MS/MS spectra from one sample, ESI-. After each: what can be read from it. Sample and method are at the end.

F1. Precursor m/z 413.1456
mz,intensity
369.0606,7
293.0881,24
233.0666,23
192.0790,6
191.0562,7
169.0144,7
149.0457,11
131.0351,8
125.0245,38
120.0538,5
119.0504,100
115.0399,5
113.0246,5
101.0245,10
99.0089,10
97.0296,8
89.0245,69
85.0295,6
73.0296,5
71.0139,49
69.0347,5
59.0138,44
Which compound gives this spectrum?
Composition C19H25O10-; not identified further. Collision energy 27.5.
Peaks: 293.0881 C11H17O9-; 233.0666 C9H13O7-; 191.0562 C7H11O6-; 169.0144 C7H5O5-; 149.0457 C5H9O5-; 131.0351 C5H7O4-; 125.0245 C6H5O3-; 119.0504 C8H7O-; 115.0399 C5H7O3-; 113.0246 C5H5O3-; 101.0245 C4H5O3-; 99.0089 C4H3O3-; 97.0296 C5H5O2-; 89.0245 C3H5O3-; 85.0295 C4H5O2-; 73.0296 C3H5O2-; 71.0139 C3H3O2-; 69.0347 C4H5O-; 59.0138 C2H3O2-

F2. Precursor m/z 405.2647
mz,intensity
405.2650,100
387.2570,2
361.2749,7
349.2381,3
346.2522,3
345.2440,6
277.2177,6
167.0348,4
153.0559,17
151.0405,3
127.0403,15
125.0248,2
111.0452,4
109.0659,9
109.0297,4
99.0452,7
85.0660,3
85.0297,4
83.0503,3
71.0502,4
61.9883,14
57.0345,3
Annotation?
Composition C24H37O5-; not identified further. Collision energy 27.5.
Peaks: 405.2650 precursor; 361.2749 C23H37O3- loss of CO2; 349.2381 C21H33O4- loss of C3H4O; 346.2522 C22H34O3-•; 345.2440 C22H33O3- loss of C2H4O2; 277.2177 C18H29O2-; 167.0348 C8H7O4-; 153.0559 C8H9O3-; 151.0405 C8H7O3-; 127.0403 C6H7O3-; 125.0248 C6H5O3-; 111.0452 C6H7O2-; 109.0659 C7H9O-; 109.0297 C6H5O2-; 99.0452 C5H7O2-; 85.0660 C5H9O-; 85.0297 C4H5O2-; 83.0503 C5H7O-; 71.0502 C4H7O-; 57.0345 C3H5O-

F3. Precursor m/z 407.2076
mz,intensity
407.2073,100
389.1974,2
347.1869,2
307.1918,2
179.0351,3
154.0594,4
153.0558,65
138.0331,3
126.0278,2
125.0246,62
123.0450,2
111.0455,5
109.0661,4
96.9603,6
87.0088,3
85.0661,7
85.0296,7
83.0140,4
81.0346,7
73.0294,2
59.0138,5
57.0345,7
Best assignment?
Likely formula C22H32O7 ([M-H]-, ion C22H31O7-). Collision energy 27.5.
Peaks: 407.2073 precursor; 179.0351 C9H7O4-; 153.0558 C8H9O3-; 125.0246 C6H5O3-; 111.0455 C6H7O2-; 109.0661 C7H9O-; 87.0088 C3H3O3-; 85.0661 C5H9O-; 85.0296 C4H5O2-; 83.0140 C4H3O2-; 81.0346 C5H5O-; 59.0138 C2H3O2-; 57.0345 C3H5O-

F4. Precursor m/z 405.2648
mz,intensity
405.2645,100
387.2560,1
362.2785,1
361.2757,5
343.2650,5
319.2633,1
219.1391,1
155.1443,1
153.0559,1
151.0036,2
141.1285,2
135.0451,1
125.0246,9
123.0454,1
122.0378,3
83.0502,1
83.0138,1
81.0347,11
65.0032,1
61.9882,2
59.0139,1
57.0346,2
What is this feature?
Composition C24H37O5-; not identified further. Collision energy 27.5.
Peaks: 405.2645 precursor; 361.2757 C23H37O3- loss of CO2; 343.2650 C23H35O2- loss of CH2O3; 219.1391 C14H19O2-; 155.1443 C10H19O-; 153.0559 C8H9O3-; 141.1285 C9H17O-; 135.0451 C8H7O2-; 125.0246 C6H5O3-; 123.0454 C7H7O2-; 122.0378 C7H6O2-•; 83.0502 C5H7O-; 83.0138 C4H3O2-; 81.0347 C5H5O-; 65.0032 C4HO-; 59.0139 C2H3O2-; 57.0346 C3H5O-

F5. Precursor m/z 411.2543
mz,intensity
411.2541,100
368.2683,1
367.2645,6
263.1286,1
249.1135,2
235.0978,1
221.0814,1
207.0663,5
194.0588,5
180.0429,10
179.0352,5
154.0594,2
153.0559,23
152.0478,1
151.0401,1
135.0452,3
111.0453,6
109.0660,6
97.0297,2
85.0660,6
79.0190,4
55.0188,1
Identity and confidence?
Likely formula C26H36O4 ([M-H]-, ion C26H35O4-). Collision energy 27.5.
Peaks: 411.2541 precursor; 367.2645 C25H35O2- loss of CO2; 263.1286 C15H19O4-; 249.1135 C14H17O4-; 235.0978 C13H15O4-; 221.0814 C12H13O4-; 207.0663 C11H11O4-; 194.0588 C10H10O4-•; 180.0429 C9H8O4-•; 179.0352 C9H7O4-; 153.0559 C8H9O3-; 151.0401 C8H7O3-; 135.0452 C8H7O2-; 111.0453 C6H7O2-; 109.0660 C7H9O-; 97.0297 C5H5O2-; 85.0660 C5H9O-; 79.0190 C5H3O-; 55.0188 C3H3O-
Ranked candidates for C26H36O4 [M-H]-: CCC=CCC=CCC=CCC=CCCCCC(=O)c1c(O)c(C)c(O)c(C)c1O (in silico) (0.16); not listed (0.84)

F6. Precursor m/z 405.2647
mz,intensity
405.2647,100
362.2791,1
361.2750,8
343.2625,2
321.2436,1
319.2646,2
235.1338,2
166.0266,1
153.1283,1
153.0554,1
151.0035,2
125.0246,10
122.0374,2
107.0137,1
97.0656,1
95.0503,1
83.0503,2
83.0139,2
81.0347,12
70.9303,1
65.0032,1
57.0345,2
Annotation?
Composition C24H37O5-; not identified further. Collision energy 27.5.
Peaks: 405.2647 precursor; 361.2750 C23H37O3- loss of CO2; 321.2436 C20H33O3- loss of C4H4O2; 319.2646 C21H35O2- loss of C3H2O3; 235.1338 C14H19O3-; 153.1283 C10H17O-; 153.0554 C8H9O3-; 125.0246 C6H5O3-; 122.0374 C7H6O2-•; 97.0656 C6H9O-; 95.0503 C6H7O-; 83.0503 C5H7O-; 83.0139 C4H3O2-; 81.0347 C5H5O-; 65.0032 C4HO-; 57.0345 C3H5O-

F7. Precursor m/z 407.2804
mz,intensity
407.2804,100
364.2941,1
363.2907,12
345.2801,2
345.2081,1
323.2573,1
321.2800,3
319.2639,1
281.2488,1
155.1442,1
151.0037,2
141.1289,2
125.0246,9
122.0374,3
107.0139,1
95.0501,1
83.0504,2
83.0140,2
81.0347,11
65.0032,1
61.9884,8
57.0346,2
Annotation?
Composition C24H39O5-; not identified further. Likely class: Fatty Acyls. Collision energy 27.5.
Peaks: 407.2804 precursor; 363.2907 C23H39O3- loss of CO2; 345.2801 C23H37O2- loss of CH2O3; 345.2081 C21H29O4- loss of C3H10O; 321.2800 C21H37O2- loss of C3H2O3; 319.2639 C21H35O2- loss of C3H4O3; 281.2488 C18H33O2-; 155.1442 C10H19O-; 141.1289 C9H17O-; 125.0246 C6H5O3-; 122.0374 C7H6O2-•; 95.0501 C6H7O-; 83.0504 C5H7O-; 83.0140 C4H3O2-; 81.0347 C5H5O-; 65.0032 C4HO-; 57.0346 C3H5O-

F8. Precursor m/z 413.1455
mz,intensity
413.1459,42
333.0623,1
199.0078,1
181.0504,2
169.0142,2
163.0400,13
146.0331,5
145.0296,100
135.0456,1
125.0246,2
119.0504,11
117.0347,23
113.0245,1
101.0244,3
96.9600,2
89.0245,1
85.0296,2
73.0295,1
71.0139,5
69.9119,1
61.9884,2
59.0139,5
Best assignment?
Likely formula C19H26O10 ([M-H]-, ion C19H25O10-). Collision energy 27.5.
Peaks: 413.1459 precursor; 163.0400 C9H7O3-; 145.0296 C9H5O2-; 119.0504 C8H7O-; 117.0347 C8H5O-; 71.0139 C3H3O2-; 59.0139 C2H3O2-

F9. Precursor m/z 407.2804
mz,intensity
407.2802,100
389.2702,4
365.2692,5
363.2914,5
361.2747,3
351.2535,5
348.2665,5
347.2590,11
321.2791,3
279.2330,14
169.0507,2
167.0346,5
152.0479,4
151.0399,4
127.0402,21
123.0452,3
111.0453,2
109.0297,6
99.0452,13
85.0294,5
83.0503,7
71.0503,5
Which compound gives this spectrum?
Composition C24H39O5-; not identified further. Collision energy 27.5.
Peaks: 407.2802 precursor; 389.2702 C24H37O4- loss of H2O; 363.2914 C23H39O3- loss of CO2; 361.2747 C23H37O3- loss of CH2O2; 347.2590 C22H35O3- loss of C2H4O2; 279.2330 C18H31O2-; 169.0507 C8H9O4-; 167.0346 C8H7O4-; 152.0479 C8H8O3-•; 151.0399 C8H7O3-; 127.0402 C6H7O3-; 123.0452 C7H7O2-; 111.0453 C6H7O2-; 109.0297 C6H5O2-; 99.0452 C5H7O2-; 85.0294 C4H5O2-; 83.0503 C5H7O-; 71.0503 C4H7O-

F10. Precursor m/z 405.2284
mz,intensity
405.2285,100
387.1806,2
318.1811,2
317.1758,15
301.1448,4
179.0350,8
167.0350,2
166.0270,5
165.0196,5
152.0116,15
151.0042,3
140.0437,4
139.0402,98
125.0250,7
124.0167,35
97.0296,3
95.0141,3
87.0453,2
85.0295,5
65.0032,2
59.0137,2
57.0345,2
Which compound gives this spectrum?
Likely formula C23H34O6 ([M-H]-, ion C23H33O6-). Collision energy 27.5.
Peaks: 405.2285 precursor; 317.1758 C19H25O4- loss of C4H8O2; 179.0350 C9H7O4-; 165.0196 C8H5O4-; 152.0116 C7H4O4-•; 139.0402 C7H7O3-; 125.0250 C6H5O3-; 124.0167 C6H4O3-•; 85.0295 C4H5O2-

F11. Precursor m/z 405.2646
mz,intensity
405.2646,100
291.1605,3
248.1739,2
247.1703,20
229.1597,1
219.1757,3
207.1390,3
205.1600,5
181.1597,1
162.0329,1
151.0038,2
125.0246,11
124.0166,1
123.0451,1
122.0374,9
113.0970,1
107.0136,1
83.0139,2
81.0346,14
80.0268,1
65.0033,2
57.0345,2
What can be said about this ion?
Composition C24H37O5-; not identified further. Collision energy 27.5.
Peaks: 405.2646 precursor; 291.1605 C17H23O4-; 247.1703 C16H23O2-; 219.1757 C15H23O-; 207.1390 C13H19O2-; 205.1600 C14H21O-; 181.1597 C12H21O-; 125.0246 C6H5O3-; 122.0374 C7H6O2-•; 113.0970 C7H13O-; 83.0139 C4H3O2-; 81.0346 C5H5O-; 65.0033 C4HO-; 57.0345 C3H5O-

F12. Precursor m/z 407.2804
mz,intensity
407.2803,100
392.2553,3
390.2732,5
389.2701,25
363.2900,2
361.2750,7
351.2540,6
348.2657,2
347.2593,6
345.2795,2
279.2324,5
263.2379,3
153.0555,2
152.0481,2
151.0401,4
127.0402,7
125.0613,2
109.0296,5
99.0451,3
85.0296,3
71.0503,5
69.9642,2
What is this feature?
Composition C24H39O5-; not identified further. Collision energy 27.5.
Peaks: 407.2803 precursor; 389.2701 C24H37O4- loss of H2O; 361.2750 C23H37O3- loss of CH2O2; 351.2540 C21H35O4- loss of C3H4O; 347.2593 C22H35O3- loss of C2H4O2; 345.2795 C23H37O2- loss of CH2O3; 263.2379 C18H31O-; 153.0555 C8H9O3-; 151.0401 C8H7O3-; 127.0402 C6H7O3-; 125.0613 C7H9O2-; 109.0296 C6H5O2-; 99.0451 C5H7O2-; 85.0296 C4H5O2-; 71.0503 C4H7O-

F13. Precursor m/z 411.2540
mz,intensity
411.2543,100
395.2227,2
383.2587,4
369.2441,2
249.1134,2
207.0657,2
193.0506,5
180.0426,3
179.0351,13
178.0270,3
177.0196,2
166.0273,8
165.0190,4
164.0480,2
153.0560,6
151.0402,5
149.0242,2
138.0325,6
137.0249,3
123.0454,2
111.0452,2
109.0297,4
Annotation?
Likely formula C26H36O4 ([M-H]-, ion C26H35O4-). Likely class: Organooxygen compounds. Collision energy 27.5.
Peaks: 411.2543 precursor; 395.2227 C25H31O4- loss of CH4; 369.2441 C24H33O3- loss of C2H2O; 249.1134 C14H17O4-; 207.0657 C11H11O4-; 193.0506 C10H9O4-; 180.0426 C9H8O4-•; 179.0351 C9H7O4-; 178.0270 C9H6O4-•; 177.0196 C9H5O4-; 166.0273 C8H6O4-•; 165.0190 C8H5O4-; 164.0480 C9H8O3-•; 153.0560 C8H9O3-; 151.0402 C8H7O3-; 149.0242 C8H5O3-; 138.0325 C7H6O3-•; 137.0249 C7H5O3-; 123.0454 C7H7O2-; 111.0452 C6H7O2-; 109.0297 C6H5O2-

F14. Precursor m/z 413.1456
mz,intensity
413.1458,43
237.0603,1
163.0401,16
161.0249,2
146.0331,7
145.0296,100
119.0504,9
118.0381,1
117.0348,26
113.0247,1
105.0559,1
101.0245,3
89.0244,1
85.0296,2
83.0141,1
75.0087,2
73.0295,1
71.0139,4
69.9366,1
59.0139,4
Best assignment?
Likely formula C19H26O10 ([M-H]-, ion C19H25O10-). Collision energy 27.5.
Peaks: 413.1458 precursor; 163.0401 C9H7O3-; 145.0296 C9H5O2-; 119.0504 C8H7O-; 117.0348 C8H5O-; 71.0139 C3H3O2-; 59.0139 C2H3O2-

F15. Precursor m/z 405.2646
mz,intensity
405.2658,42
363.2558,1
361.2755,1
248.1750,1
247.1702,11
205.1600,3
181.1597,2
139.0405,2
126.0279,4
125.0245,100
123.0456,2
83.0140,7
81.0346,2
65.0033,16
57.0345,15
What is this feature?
Composition C24H37O5-; not identified further. Collision energy 27.5.
Peaks: 405.2658 precursor; 247.1702 C16H23O2-; 125.0245 C6H5O3-; 83.0140 C4H3O2-; 65.0033 C4HO-; 57.0345 C3H5O-

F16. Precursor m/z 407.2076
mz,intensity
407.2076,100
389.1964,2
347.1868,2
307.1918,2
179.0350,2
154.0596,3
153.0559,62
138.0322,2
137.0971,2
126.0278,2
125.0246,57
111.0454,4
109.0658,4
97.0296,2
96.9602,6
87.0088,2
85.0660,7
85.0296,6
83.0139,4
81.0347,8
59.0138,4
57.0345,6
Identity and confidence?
Likely formula C22H32O7 ([M-H]-, ion C22H31O7-). Collision energy 27.5.
Peaks: 407.2076 precursor; 153.0559 C8H9O3-; 125.0246 C6H5O3-; 111.0454 C6H7O2-; 109.0658 C7H9O-; 85.0660 C5H9O-; 85.0296 C4H5O2-; 83.0139 C4H3O2-; 81.0347 C5H5O-; 59.0138 C2H3O2-; 57.0345 C3H5O-

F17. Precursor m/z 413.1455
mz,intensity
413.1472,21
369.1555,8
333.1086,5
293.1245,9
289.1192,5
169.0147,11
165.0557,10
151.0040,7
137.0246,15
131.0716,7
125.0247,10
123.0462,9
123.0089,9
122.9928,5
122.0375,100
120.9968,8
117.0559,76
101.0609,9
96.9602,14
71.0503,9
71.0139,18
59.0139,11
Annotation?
Likely formula C19H26O10 ([M-H]-, ion C19H25O10-). Collision energy 27.5.
Peaks: 413.1472 precursor; 369.1555 C18H25O8- loss of CO2; 293.1245 C12H21O8-; 169.0147 C7H5O5-; 165.0557 C9H9O3-; 137.0246 C7H5O3-; 131.0716 C6H11O3-; 125.0247 C6H5O3-; 123.0462 C7H7O2-; 122.9928 C2H3O6-; 122.0375 C7H6O2-•; 117.0559 C5H9O3-; 101.0609 C5H9O2-; 71.0503 C4H7O-; 71.0139 C3H3O2-; 59.0139 C2H3O2-

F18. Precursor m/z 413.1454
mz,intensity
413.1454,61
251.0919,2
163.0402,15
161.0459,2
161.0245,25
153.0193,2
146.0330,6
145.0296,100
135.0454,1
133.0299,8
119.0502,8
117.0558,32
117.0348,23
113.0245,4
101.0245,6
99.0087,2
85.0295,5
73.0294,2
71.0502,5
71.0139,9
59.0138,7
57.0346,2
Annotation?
Likely formula C19H26O10 ([M-H]-, ion C19H25O10-). Collision energy 27.5.
Peaks: 413.1454 precursor; 163.0402 C9H7O3-; 161.0245 C9H5O3-; 145.0296 C9H5O2-; 133.0299 C8H5O2-; 119.0502 C8H7O-; 117.0558 C5H9O3-; 117.0348 C8H5O-; 101.0245 C4H5O3-; 85.0295 C4H5O2-; 71.0502 C4H7O-; 71.0139 C3H3O2-; 59.0138 C2H3O2-

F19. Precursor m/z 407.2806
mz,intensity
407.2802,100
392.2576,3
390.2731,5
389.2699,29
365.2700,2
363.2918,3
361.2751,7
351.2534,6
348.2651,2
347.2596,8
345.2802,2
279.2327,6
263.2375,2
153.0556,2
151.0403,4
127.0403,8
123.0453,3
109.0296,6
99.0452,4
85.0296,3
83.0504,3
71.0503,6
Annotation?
Composition C24H39O5-; not identified further. Collision energy 27.5.
Peaks: 407.2802 precursor; 392.2576 C23H36O5-•; 389.2699 C24H37O4- loss of H2O; 365.2700 C22H37O4- loss of C2H2O; 363.2918 C23H39O3- loss of CO2; 361.2751 C23H37O3- loss of CH2O2; 347.2596 C22H35O3- loss of C2H4O2; 345.2802 C23H37O2- loss of CH2O3; 279.2327 C18H31O2-; 153.0556 C8H9O3-; 151.0403 C8H7O3-; 127.0403 C6H7O3-; 123.0453 C7H7O2-; 109.0296 C6H5O2-; 99.0452 C5H7O2-; 85.0296 C4H5O2-; 83.0504 C5H7O-; 71.0503 C4H7O-

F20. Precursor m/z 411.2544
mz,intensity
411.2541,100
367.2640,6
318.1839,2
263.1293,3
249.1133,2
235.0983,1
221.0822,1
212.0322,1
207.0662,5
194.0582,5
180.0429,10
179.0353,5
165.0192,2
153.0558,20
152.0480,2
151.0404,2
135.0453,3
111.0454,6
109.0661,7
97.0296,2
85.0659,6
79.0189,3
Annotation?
Likely formula C26H36O4 ([M-H]-, ion C26H35O4-). Collision energy 27.5.
Peaks: 411.2541 precursor; 367.2640 C25H35O2- loss of CO2; 263.1293 C15H19O4-; 249.1133 C14H17O4-; 235.0983 C13H15O4-; 221.0822 C12H13O4-; 207.0662 C11H11O4-; 194.0582 C10H10O4-•; 180.0429 C9H8O4-•; 179.0353 C9H7O4-; 165.0192 C8H5O4-; 153.0558 C8H9O3-; 151.0404 C8H7O3-; 135.0453 C8H7O2-; 111.0454 C6H7O2-; 109.0661 C7H9O-; 97.0296 C5H5O2-; 85.0659 C5H9O-; 79.0189 C5H3O-
Ranked candidates for C26H36O4 [M-H]-: CCC=CCC=CCC=CCC=CCCCCC(=O)c1c(O)c(C)c(O)c(C)c1O (in silico) (0.16); not listed (0.84)

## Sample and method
Organism listed for the study: Syzygium hancei
Acquired on: Q Exactive
Data set: Reference metabolome of Syzygium hancei, several tissues, redundant spectra removed
